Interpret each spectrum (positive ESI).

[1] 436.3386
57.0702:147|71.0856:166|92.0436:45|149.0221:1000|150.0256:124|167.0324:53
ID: Main product ions: 167.0324 C8H7O4+, 149.0221 C8H5O3+, 71.0856 C5H11+, 57.0702 C4H9+. Likely formula C26H42O4 ([M+NH4]+, ion C26H46NO4+). Likely class: Benzene and substituted derivatives. (p = 0.90). RT 1.9 min.
Possible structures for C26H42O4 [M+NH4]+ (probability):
  Dinonyl phthalate, CCCCCCCCCOC(=O)c1ccccc1C(=O)OCCCCCCCCC, p=11%
  Octyl decyl phthalate, CCCCCCCCCCOC(=O)c1ccccc1C(=O)OCCCCCCCC, p=5%
  1-O-heptyl 2-O-undecyl benzene-1,2-dicarboxylate, CCCCCCCCCCCOC(=O)c1ccccc1C(=O)OCCCCCCC, p=4%
  bis(2-ethylheptyl) benzene-1,2-dicarboxylate, CCCCCC(CC)COC(=O)c1ccccc1C(=O)OCC(CC)CCCCC, p=3%
  other, p=77%

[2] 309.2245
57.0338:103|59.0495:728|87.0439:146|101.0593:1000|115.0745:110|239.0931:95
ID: Fragment formulas: 115.0745 C6H11O2+, 101.0593 C5H9O2+, 87.0439 C4H7O2+, 59.0495 C3H7O+. Likely formula C15H32O6 ([M+H]+, ion C15H33O6+). Likely class: Organooxygen compounds. (p = 0.98). RT 2.1 min.
Possible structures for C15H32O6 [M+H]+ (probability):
  PPG (5), CC(O)COC(C)COC(C)COC(C)COC(C)CO, p=8%
  CC(O)COC(C)COCC(C)OCC(C)OCC(C)O, p=4%
  other, p=88%

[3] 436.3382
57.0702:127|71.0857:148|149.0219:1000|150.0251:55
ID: Peaks explained: 149.0219 C8H5O3+, 71.0857 C5H11+, 57.0702 C4H9+. Likely formula C26H42O4 ([M+NH4]+, ion C26H46NO4+). Likely class: Benzene and substituted derivatives. (p = 0.91). RT 2.4 min.
Possible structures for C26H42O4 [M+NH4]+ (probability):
  Dinonyl phthalate, CCCCCCCCCOC(=O)c1ccccc1C(=O)OCCCCCCCCC, p=11%
  Octyl decyl phthalate, CCCCCCCCCCOC(=O)c1ccccc1C(=O)OCCCCCCCC, p=5%
  1-O-heptyl 2-O-undecyl benzene-1,2-dicarboxylate, CCCCCCCCCCCOC(=O)c1ccccc1C(=O)OCCCCCCC, p=4%
  bis(2-ethylheptyl) benzene-1,2-dicarboxylate, CCCCCC(CC)COC(=O)c1ccccc1C(=O)OCC(CC)CCCCC, p=3%
  other, p=77%

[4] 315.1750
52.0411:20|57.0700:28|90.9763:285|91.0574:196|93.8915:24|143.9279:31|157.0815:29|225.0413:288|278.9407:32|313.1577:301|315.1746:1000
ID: Unknown. RT 2.6 min.

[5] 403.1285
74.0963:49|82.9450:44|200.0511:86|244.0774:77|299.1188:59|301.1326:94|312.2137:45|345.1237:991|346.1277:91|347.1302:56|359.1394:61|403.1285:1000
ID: Peaks explained: 345.1237 C12H22N2NaO8+, 244.0774 C8H15NNaO6+, 200.0511 C6H11NNaO5+. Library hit: EGTA; C14H24N2O10; [M+Na]+; O=C(O)CN(CCOCCOCCN(CC(=O)O)CC(=O)O)CC(=O)O. Compound class: Organic acids and derivatives / Carboxylic acids and derivatives. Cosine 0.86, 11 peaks. RT 2.9 min.

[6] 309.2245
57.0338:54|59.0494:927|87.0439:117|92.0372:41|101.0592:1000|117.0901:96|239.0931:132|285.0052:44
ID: Peaks explained: 117.0901 C6H13O2+, 101.0592 C5H9O2+, 87.0439 C4H7O2+, 59.0494 C3H7O+. Likely formula C15H32O6 ([M+H]+, ion C15H33O6+). Likely class: Organooxygen compounds. (p = 0.99). RT 4.3 min.
Possible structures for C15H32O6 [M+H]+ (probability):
  PPG (5), CC(O)COC(C)COC(C)COC(C)COC(C)CO, p=8%
  CC(O)COC(C)COCC(C)OCC(C)OCC(C)O, p=4%
  other, p=88%

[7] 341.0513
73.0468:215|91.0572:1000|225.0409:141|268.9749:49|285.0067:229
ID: Not annotated. RT 4.4 min.

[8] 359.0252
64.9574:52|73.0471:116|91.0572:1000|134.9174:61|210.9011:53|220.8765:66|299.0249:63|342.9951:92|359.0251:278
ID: Not annotated. RT 7.1 min.

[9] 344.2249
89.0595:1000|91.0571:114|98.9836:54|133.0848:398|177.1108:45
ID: Fragments: 177.1108 C8H17O4+, 133.0848 C6H13O3+, 89.0595 C4H9O2+. Best structure, with high confidence: heptaethylene glycol, OCCOCCOCCOCCOCCOCCOCCO (C14H30O8, [M+NH4]+). Likely class: Organooxygen compounds. (p = 0.94). RT 8.7 min.
Possible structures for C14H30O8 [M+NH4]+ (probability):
  heptaethylene glycol, OCCOCCOCCOCCOCCOCCOCCO, p=94%
  other, p=6%

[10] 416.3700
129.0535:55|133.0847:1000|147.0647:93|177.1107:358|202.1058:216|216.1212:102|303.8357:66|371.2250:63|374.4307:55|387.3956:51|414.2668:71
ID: Fragment formulas: 147.0647 C6H11O4+, 129.0535 C6H9O3+. Ion formula C24H50NO4+; adduct and structure open. Likely class: Fatty Acyls. (p = 1.00). RT 8.8 min.

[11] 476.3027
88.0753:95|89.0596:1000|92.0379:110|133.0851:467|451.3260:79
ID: Fragment formulas: 133.0851 C6H13O3+, 89.0596 C4H9O2+. Best structure, with high confidence: decaethylene glycol, OCCOCCOCCOCCOCCOCCOCCOCCOCCOCCO (C20H42O11, [M+NH4]+). Likely class: Organooxygen compounds. (p = 0.90). RT 9.0 min.
Possible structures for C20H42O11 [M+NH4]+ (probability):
  decaethylene glycol, OCCOCCOCCOCCOCCOCCOCCOCCOCCOCCO, p=90%
  COC(COCCOCCOCCOCCOCCOCCOCCOCCO)OC, p=4%
  other, p=6%

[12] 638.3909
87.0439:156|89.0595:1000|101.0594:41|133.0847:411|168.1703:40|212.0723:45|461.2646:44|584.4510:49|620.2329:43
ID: Peaks explained: 133.0847 C6H13O3+, 101.0594 C5H9O2+, 89.0595 C4H9O2+, 87.0439 C4H7O2+. Likely formula C27H56O15 ([M+NH4]+, ion C27H60NO15+). Likely class: Glycerolipids. (p = 0.91). RT 9.2 min.
Possible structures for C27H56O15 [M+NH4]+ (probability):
  OCCOCCOCCOCCOCCOCCOCCOCCOCCOCCOCCOCOCCOCCO, p=11%
  OCCOCCOCCOCCOCCOCCOCC(O)COCCOCCOCCOCCOCCOCCO (in silico), p=10%
  other, p=79%

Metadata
Organism or sample type: Theonella swinhoei
Mass spectrometer: Q Exactive
Strain: yellow chemotype
Project: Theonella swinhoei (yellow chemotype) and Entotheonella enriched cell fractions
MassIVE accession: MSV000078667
